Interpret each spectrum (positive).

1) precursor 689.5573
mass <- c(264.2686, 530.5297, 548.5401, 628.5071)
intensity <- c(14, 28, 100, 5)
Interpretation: Likely formula C38H77N2O6P ([M+H]+, ion C38H78N2O6P+). Likely class: Organic phosphoric acids and derivatives. Eluted at 1111 s.
Annotated peaks: 264.2686 C18H34N+; 530.5297 C36H68NO+ (C2H10NO5P lost); 548.5401 C36H70NO2+ (C2H8NO4P lost); 628.5071 C36H71NO5P+ (C2H7NO lost)

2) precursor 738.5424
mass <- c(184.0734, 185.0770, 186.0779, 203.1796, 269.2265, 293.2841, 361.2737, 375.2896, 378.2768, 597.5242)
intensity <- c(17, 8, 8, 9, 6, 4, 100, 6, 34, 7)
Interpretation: Ion formula C42H77NO7P+; adduct and structure open. Likely class: Glycerophospholipids. Eluted at 1112 s.
Annotated peaks: 203.1796 C15H23+; 269.2265 C20H29+; 293.2841 C20H37O+; 361.2737 C23H37O3+; 375.2896 C24H39O3+; 378.2768 C19H41NO4P+; 597.5242 C40H69O3+ (C2H8NO4P lost)

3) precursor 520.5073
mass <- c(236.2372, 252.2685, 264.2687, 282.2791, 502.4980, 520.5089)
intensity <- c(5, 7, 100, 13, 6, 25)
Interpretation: Ion formula C34H66NO2+; adduct and structure open. Likely class: Sphingolipids. Eluted at 1112 s.
Annotated peaks: 236.2372 C16H30N+; 252.2685 C17H34N+; 264.2687 C18H34N+; 282.2791 C18H36NO+; 502.4980 C34H64NO+ (H2O lost); 520.5089 C34H66NO2+ (precursor)

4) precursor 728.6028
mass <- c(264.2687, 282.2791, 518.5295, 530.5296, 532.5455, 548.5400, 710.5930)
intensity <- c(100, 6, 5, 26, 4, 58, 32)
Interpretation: Head-group and chain ions give hexosylceramide: HexCer 18:1;O2/18:0, C42H81NO8, [M+H]+. Double-bond positions are not determined. Eluted at 1113 s.
Annotated peaks: 264.2687 C18H34N+; 282.2791 C18H36NO+; 518.5295 C35H68NO+; 530.5296 C36H68NO+ (C6H14O7 lost); 532.5455 C36H70NO+ (C6H12O7 lost); 548.5400 C36H70NO2+ (C6H12O6 lost); 710.5930 C42H80NO7+ (H2O lost)

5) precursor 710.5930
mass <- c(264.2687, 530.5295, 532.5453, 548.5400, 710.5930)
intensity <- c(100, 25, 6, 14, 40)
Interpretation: Ion formula C42H80NO7+; adduct and structure open. Likely class: Sphingolipids. Eluted at 1113 s.
Annotated peaks: 264.2687 C18H34N+; 530.5295 C36H68NO+ (C6H12O6 lost); 532.5453 C36H70NO+ (C6H10O6 lost); 548.5400 C36H70NO2+ (C6H10O5 lost); 710.5930 C42H80NO7+ (precursor)

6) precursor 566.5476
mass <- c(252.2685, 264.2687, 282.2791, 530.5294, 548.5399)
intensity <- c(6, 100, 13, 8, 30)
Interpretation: Cer 18:1;O2/18:0, C36H71NO3, [M+H]+; ceramide by its class-specific fragments. Double-bond positions are not determined. Eluted at 1114 s.
Annotated peaks: 252.2685 C17H34N+; 264.2687 C18H34N+; 282.2791 C18H36NO+; 530.5294 C36H68NO+ (2 H2O lost); 548.5399 C36H70NO2+ (H2O lost)

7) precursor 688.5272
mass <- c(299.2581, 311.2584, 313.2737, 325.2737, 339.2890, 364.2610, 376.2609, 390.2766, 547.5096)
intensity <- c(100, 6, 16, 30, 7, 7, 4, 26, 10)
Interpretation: Likely formula C38H74NO7P ([M+H]+, ion C38H75NO7P+). Likely class: Glycerophospholipids. Eluted at 1114 s.
Annotated peaks: 299.2581 C18H35O3+; 311.2584 C19H35O3+; 313.2737 C19H37O3+; 325.2737 C20H37O3+; 339.2890 C21H39O3+; 364.2610 C18H39NO4P+; 376.2609 C19H39NO4P+; 390.2766 C20H41NO4P+; 547.5096 C36H67O3+ (C2H8NO4P lost)

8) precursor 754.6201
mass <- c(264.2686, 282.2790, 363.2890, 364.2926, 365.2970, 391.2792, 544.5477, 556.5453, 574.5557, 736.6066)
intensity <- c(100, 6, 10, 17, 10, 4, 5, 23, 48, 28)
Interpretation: Head-group and chain ions give hexosylceramide: HexCer 18:1;O2/20:1, C44H83NO8, [M+H]+. Eluted at 1115 s.
Annotated peaks: 264.2686 C18H34N+; 282.2790 C18H36NO+; 363.2890 C23H39O3+; 544.5477 C37H70NO+; 556.5453 C38H70NO+ (C6H14O7 lost); 574.5557 C38H72NO2+ (C6H12O6 lost); 736.6066 C44H82NO7+ (H2O lost)

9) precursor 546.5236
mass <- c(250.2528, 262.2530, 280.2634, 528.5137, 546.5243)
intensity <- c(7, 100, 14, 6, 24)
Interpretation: Ion formula C36H68NO2+; adduct and structure open. Likely class: Fatty Acyls. Eluted at 1118 s.
Annotated peaks: 250.2528 C17H32N+; 262.2530 C18H32N+; 280.2634 C18H34NO+; 528.5137 C36H66NO+ (H2O lost); 546.5243 C36H68NO2+ (precursor)

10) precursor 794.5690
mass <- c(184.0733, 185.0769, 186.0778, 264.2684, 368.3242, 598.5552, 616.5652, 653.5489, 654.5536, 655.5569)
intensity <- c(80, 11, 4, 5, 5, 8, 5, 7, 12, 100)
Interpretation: Ion formula C45H81NO8P+; adduct and structure open. Likely class: Glycerophospholipids. Eluted at 1120 s.
Annotated peaks: 264.2684 C18H34N+; 598.5552 C40H72NO2+ (C5H9O6P lost); 616.5652 C40H74NO3+ (C5H7O5P lost)

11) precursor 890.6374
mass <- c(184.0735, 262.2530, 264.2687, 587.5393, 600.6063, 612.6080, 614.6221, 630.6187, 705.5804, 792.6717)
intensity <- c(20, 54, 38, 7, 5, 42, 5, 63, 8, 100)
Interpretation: Likely formula C48H91NO11S ([M+H]+, ion C48H92NO11S+). Eluted at 1124 s.
Annotated peaks: 262.2530 C18H32N+; 264.2687 C18H34N+; 587.5393 C39H71O3+; 600.6063 C41H78NO+; 612.6080 C42H78NO+; 614.6221 C42H80NO+; 630.6187 C42H80NO2+; 705.5804 C47H77O4+ (CH15NO7S lost); 792.6717 C48H90NO7+ (H2O4S lost)

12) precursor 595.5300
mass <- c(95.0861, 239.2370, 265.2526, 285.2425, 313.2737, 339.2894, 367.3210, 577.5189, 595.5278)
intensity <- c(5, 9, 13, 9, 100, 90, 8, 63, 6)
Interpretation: Ion formula probably C37H71O5+. Eluted at 1127 s.
Annotated peaks: 95.0861 C7H11+; 239.2370 C16H31O+; 265.2526 C18H33O+; 285.2425 C17H33O3+; 313.2737 C19H37O3+; 339.2894 C21H39O3+; 367.3210 C23H43O3+; 577.5189 C37H69O4+ (H2O lost); 595.5278 C37H71O5+ (precursor)

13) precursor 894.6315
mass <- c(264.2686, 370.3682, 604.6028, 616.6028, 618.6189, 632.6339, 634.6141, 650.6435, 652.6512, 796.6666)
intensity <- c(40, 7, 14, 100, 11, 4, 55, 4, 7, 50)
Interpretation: Likely formula C47H91NO12S ([M+H]+, ion C47H92NO12S+). Likely class: Sphingolipids. Eluted at 1128 s.
Annotated peaks: 264.2686 C18H34N+; 370.3682 C23H48NO2+; 604.6028 C40H78NO2+; 616.6028 C41H78NO2+; 618.6189 C41H80NO2+; 632.6339 C42H82NO2+; 634.6141 C41H80NO3+; 650.6435 C42H84NO3+; 796.6666 C47H90NO8+ (H2O4S lost)

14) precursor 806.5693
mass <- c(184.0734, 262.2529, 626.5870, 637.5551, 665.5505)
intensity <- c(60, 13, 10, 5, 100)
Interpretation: Ion formula C46H81NO8P+; adduct and structure open. Likely class: Glycerophospholipids. Eluted at 1131 s.
Annotated peaks: 262.2529 C18H32N+; 626.5870 C42H76NO2+ (C4H5O6P lost); 665.5505 C44H73O4+ (C2H8NO4P lost)

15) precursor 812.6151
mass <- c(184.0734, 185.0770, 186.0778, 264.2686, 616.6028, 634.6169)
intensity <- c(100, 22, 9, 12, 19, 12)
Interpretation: Fragments are those of a phosphatidylcholine. Mass fits PC 38:3, C46H86NO8P, as [M+H]+. Eluted at 1132 s.
Annotated peaks: 264.2686 C18H34N+; 616.6028 C41H78NO2+ (C5H9O6P lost)

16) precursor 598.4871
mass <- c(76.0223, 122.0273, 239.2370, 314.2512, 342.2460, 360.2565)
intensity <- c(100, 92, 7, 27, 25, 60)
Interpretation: Likely formula C35H67NO4S ([M+H]+, ion C35H68NO4S+). Likely class: Carboxylic acids and derivatives. Eluted at 1133 s.
Annotated peaks: 76.0223 C2H6NS+; 122.0273 C3H8NO2S+; 239.2370 C16H31O+; 314.2512 C18H36NOS+; 342.2460 C19H36NO2S+; 360.2565 C19H38NO3S+
Possible structures for C35H67NO4S [M+H]+ (probability): 2-[di(hexadecanoyl)amino]-3-sulfanylpropanoic acid, CCCCCCCCCCCCCCCC(=O)N(C(=O)CCCCCCCCCCCCCCC)C(CS)C(=O)O 0.21; 2-(hexadecanoylamino)-3-hexadecanoylsulfanylpropanoic acid, CCCCCCCCCCCCCCCC(=O)NC(CSC(=O)CCCCCCCCCCCCCCC)C(=O)O 0.09; other 0.70

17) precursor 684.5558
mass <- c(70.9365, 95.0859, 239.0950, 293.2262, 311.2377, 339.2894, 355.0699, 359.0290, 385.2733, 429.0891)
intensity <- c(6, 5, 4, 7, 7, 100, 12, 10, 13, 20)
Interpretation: Likely formula C43H70O5 ([M+NH4]+, ion C43H74NO5+). Likely class: Glycerolipids. Eluted at 1136 s.
Annotated peaks: 95.0859 C7H11+; 293.2262 C22H29+; 311.2377 C22H31O+; 339.2894 C21H39O3+; 385.2733 C25H37O3+

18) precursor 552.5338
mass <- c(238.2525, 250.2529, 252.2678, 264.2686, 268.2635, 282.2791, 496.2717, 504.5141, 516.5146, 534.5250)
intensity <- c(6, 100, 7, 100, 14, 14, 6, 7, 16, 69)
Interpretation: Fragments are those of a ceramide. Mass fits Cer 35:1;O2, C35H69NO3, as [M+H]+. Sum composition; the individual chains are not resolved. Eluted at 1136 s.
Annotated peaks: 238.2525 C16H32N+; 250.2529 C17H32N+; 252.2678 C17H34N+; 264.2686 C18H34N+; 268.2635 C17H34NO+; 282.2791 C18H36NO+; 504.5141 C34H66NO+ (CH4O2 lost); 516.5146 C35H66NO+ (2 H2O lost); 534.5250 C35H68NO2+ (H2O lost)

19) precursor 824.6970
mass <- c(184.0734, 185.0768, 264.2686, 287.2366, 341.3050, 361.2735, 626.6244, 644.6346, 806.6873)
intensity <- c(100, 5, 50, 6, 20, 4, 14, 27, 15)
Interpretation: Fragments are those of a hexosylceramide. Mass fits HexCer 18:1;O2/25:1, C49H93NO8, as [M+H]+. Eluted at 1137 s.
Annotated peaks: 264.2686 C18H34N+; 287.2366 C20H31O+; 341.3050 C21H41O3+; 361.2735 C23H37O3+; 626.6244 C43H80NO+ (C6H14O7 lost); 644.6346 C43H82NO2+ (C6H12O6 lost); 806.6873 C49H92NO7+ (H2O lost)

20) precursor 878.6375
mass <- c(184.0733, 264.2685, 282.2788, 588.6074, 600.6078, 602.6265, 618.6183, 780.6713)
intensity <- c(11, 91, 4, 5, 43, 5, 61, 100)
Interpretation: Likely formula C47H91NO11S ([M+H]+, ion C47H92NO11S+). Likely class: Sphingolipids. Eluted at 1137 s.
Annotated peaks: 264.2685 C18H34N+; 282.2788 C18H36NO+; 588.6074 C40H78NO+; 600.6078 C41H78NO+; 618.6183 C41H80NO2+; 780.6713 C47H90NO7+ (H2O4S lost)

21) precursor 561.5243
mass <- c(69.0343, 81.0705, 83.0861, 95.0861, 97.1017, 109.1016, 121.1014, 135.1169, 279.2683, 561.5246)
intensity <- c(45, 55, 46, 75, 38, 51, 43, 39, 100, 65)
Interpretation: Ion formula probably C37H69O3+. Eluted at 1137 s.
Annotated peaks: 69.0343 C4H5O+; 81.0705 C6H9+; 83.0861 C6H11+; 95.0861 C7H11+; 97.1017 C7H13+; 109.1016 C8H13+; 121.1014 C9H13+; 135.1169 C10H15+; 279.2683 C19H35O+; 561.5246 C37H69O3+ (precursor)

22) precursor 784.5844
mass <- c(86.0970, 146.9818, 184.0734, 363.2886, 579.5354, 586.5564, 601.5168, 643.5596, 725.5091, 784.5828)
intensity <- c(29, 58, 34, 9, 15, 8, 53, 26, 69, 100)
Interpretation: Ion formula probably C42H84NNaO8P+. Likely class: Glycerophospholipids. Eluted at 1140 s.
Annotated peaks: 86.0970 C5H12N+; 146.9818 C2H5NaO4P+; 579.5354 C37H71O4+; 586.5564 C39H72NO2+ (C3H12NaO6P lost); 725.5091 C39H75NaO8P+ (C3H9N lost); 784.5828 C42H84NNaO8P+ (precursor)

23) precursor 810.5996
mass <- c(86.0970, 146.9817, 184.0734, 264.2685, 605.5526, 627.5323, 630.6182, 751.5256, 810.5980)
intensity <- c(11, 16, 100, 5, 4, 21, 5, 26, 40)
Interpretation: Ion formula C44H86NNaO8P+; adduct and structure open. Likely class: Glycerophospholipids. Eluted at 1144 s.
Annotated peaks: 86.0970 C5H12N+; 146.9817 C2H5NaO4P+; 264.2685 C18H34N+; 751.5256 C41H77NaO8P+ (C3H9N lost); 810.5980 C44H86NNaO8P+ (precursor)

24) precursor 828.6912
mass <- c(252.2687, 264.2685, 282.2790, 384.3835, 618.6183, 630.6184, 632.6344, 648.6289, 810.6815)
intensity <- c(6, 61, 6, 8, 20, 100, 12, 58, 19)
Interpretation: Likely formula C48H93NO9 ([M+H]+, ion C48H94NO9+). Likely class: Sphingolipids. Eluted at 1146 s.
Annotated peaks: 252.2687 C17H34N+; 264.2685 C18H34N+; 282.2790 C18H36NO+; 384.3835 C24H50NO2+; 618.6183 C41H80NO2+; 630.6184 C42H80NO2+ (C6H14O7 lost); 632.6344 C42H82NO2+ (C6H12O7 lost); 648.6289 C42H82NO3+ (C6H12O6 lost); 810.6815 C48H92NO8+ (H2O lost)

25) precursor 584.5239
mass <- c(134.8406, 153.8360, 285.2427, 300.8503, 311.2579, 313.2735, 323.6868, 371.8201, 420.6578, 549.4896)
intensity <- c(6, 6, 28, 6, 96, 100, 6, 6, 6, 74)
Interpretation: Head-group and chain ions give diacylglycerol: DG 16:0_16:1, C35H66O5, [M+NH4]+. Eluted at 1147 s.
Annotated peaks: 285.2427 C17H33O3+; 311.2579 C19H35O3+; 313.2735 C19H37O3+; 549.4896 C35H65O4+ (H2O + NH3 lost)

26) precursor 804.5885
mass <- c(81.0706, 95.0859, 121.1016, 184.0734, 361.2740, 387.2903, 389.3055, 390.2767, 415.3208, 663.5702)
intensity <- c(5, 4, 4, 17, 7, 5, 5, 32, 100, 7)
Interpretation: Ion formula C47H83NO7P+; adduct and structure open. Likely class: Glycerophospholipids. Eluted at 1148 s.
Annotated peaks: 81.0706 C6H9+; 95.0859 C7H11+; 121.1016 C9H13+; 361.2740 C23H37O3+; 387.2903 C25H39O3+; 389.3055 C25H41O3+; 390.2767 C20H41NO4P+; 415.3208 C27H43O3+; 663.5702 C45H75O3+ (C2H8NO4P lost)

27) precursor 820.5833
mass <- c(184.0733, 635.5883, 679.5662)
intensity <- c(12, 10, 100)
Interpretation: Ion formula C47H83NO8P+; adduct and structure open. Likely class: Glycerophospholipids. Eluted at 1149 s.
Annotated peaks: 679.5662 C45H75O4+ (C2H8NO4P lost)

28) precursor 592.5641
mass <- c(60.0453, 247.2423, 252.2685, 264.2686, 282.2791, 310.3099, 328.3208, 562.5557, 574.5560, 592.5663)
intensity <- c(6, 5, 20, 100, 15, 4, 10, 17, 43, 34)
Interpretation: Fragments are those of a ceramide. Mass fits Cer 18:1;O2/20:1, C38H73NO3, as [M+H]+. Double-bond positions are not determined. Eluted at 1149 s.
Annotated peaks: 60.0453 C2H6NO+; 247.2423 C18H31+; 252.2685 C17H34N+; 264.2686 C18H34N+; 282.2791 C18H36NO+; 310.3099 C20H40NO+; 328.3208 C20H42NO2+; 562.5557 C37H72NO2+ (CH2O lost); 574.5560 C38H72NO2+ (H2O lost); 592.5663 C38H74NO3+ (precursor)

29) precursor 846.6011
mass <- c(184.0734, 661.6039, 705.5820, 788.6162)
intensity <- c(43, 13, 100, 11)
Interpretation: Ion formula C49H85NO8P+; adduct and structure open. Likely class: Glycerophospholipids. Eluted at 1149 s.
Annotated peaks: 705.5820 C47H77O4+ (C2H8NO4P lost)

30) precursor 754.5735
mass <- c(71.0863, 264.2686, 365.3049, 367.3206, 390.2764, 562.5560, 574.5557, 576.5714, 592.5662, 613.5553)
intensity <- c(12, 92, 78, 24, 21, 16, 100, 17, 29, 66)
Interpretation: Likely formula C43H80NO7P ([M+H]+, ion C43H81NO7P+). Eluted at 1150 s.
Annotated peaks: 71.0863 C5H11+; 264.2686 C18H34N+; 365.3049 C23H41O3+; 367.3206 C23H43O3+; 390.2764 C20H41NO4P+; 562.5560 C37H72NO2+ (C6H9O5P lost); 574.5557 C38H72NO2+ (C5H9O5P lost); 576.5714 C38H74NO2+ (C5H7O5P lost); 592.5662 C38H74NO3+ (C5H7O4P lost); 613.5553 C41H73O3+ (C2H8NO4P lost)

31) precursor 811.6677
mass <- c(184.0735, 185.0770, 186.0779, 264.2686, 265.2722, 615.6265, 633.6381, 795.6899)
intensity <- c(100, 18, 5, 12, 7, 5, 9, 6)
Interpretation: Level 3: SM 42:3;O2 | C47H91N2O6P | [M+H]+. Eluted at 1153 s.
Annotated peaks: 264.2686 C18H34N+

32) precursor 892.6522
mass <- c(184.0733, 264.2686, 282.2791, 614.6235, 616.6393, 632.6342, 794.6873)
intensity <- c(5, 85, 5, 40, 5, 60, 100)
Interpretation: Likely formula C48H93NO11S ([M+H]+, ion C48H94NO11S+). Likely class: Sphingolipids. Eluted at 1154 s.
Annotated peaks: 264.2686 C18H34N+; 282.2791 C18H36NO+; 614.6235 C42H80NO+; 616.6393 C42H82NO+; 632.6342 C42H82NO2+; 794.6873 C48H92NO7+ (H2O4S lost)

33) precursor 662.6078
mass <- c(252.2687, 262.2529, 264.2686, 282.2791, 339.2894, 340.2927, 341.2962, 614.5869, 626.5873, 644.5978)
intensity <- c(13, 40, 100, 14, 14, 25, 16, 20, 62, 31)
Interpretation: Ion formula C42H80NO4+; adduct and structure open. Eluted at 1154 s.
Annotated peaks: 252.2687 C17H34N+; 262.2529 C18H32N+; 264.2686 C18H34N+; 282.2791 C18H36NO+; 339.2894 C21H39O3+; 614.5869 C41H76NO2+ (CH4O2 lost); 626.5873 C42H76NO2+ (2 H2O lost); 644.5978 C42H78NO3+ (H2O lost)

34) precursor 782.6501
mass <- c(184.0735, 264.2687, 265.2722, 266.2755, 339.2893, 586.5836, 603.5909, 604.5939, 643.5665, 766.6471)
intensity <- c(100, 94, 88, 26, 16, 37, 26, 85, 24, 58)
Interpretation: [M+H]+ of HexCer 18:1;O2/22:1, C46H87NO8 (rule-based lipid annotation). Double-bond positions are not determined. Eluted at 1156 s.
Annotated peaks: 264.2687 C18H34N+; 339.2893 C21H39O3+; 604.5939 C44H76+•

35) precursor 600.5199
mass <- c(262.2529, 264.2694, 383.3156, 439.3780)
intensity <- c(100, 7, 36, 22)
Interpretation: Ion formula C35H70NO6+; adduct and structure open. Likely class: Glycerolipids. Eluted at 1156 s.
Annotated peaks: 262.2529 C18H32N+; 264.2694 C18H34N+; 383.3156 C23H43O4+; 439.3780 C27H51O4+ (C8H19NO2 lost)

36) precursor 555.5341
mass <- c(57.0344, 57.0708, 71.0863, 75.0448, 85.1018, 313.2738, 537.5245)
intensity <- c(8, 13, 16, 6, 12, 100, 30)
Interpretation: Ion formula C35H71O4+; adduct and structure open. Likely class: Glycerolipids. Eluted at 1158 s.
Annotated peaks: 57.0344 C3H5O+; 57.0708 C4H9+; 71.0863 C5H11+; 75.0448 C3H7O2+; 85.1018 C6H13+; 313.2738 C19H37O3+; 537.5245 C35H69O3+ (H2O lost)

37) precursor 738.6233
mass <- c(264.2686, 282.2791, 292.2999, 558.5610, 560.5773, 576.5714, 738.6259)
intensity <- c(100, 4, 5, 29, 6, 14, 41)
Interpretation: Ion formula C44H84NO7+; adduct and structure open. Likely class: Sphingolipids. Eluted at 1158 s.
Annotated peaks: 264.2686 C18H34N+; 282.2791 C18H36NO+; 292.2999 C20H38N+; 558.5610 C38H72NO+ (C6H12O6 lost); 560.5773 C38H74NO+ (C6H10O6 lost); 576.5714 C38H74NO2+ (C6H10O5 lost); 738.6259 C44H84NO7+ (precursor)

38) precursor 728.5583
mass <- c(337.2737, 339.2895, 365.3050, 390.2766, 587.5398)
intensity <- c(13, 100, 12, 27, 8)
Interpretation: Likely formula C41H78NO7P ([M+H]+, ion C41H79NO7P+). Likely class: Glycerophospholipids. Eluted at 1160 s.
Annotated peaks: 337.2737 C21H37O3+; 339.2895 C21H39O3+; 365.3050 C23H41O3+; 390.2766 C20H41NO4P+; 587.5398 C39H71O3+ (C2H8NO4P lost)

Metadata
Source: Mus musculus
MS platform: Q Exactive
Study design: LC-MS/MS data from mouse whole brain lipid extracts and lipid standard mixes were acquired to support FDR-controlled metabolite annotation for imaging mass spectrometry. The runs differ mainly in collision energy and sample type (brain extract vs standard mix).
Material: whole brain
Extract: chloroform lipid extract, 3x diluted
Genotype: wild type
Study: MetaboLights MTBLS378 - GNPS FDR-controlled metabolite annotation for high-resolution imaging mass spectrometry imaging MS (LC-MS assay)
Keywords: GNPS Metabolomics MetaboLights
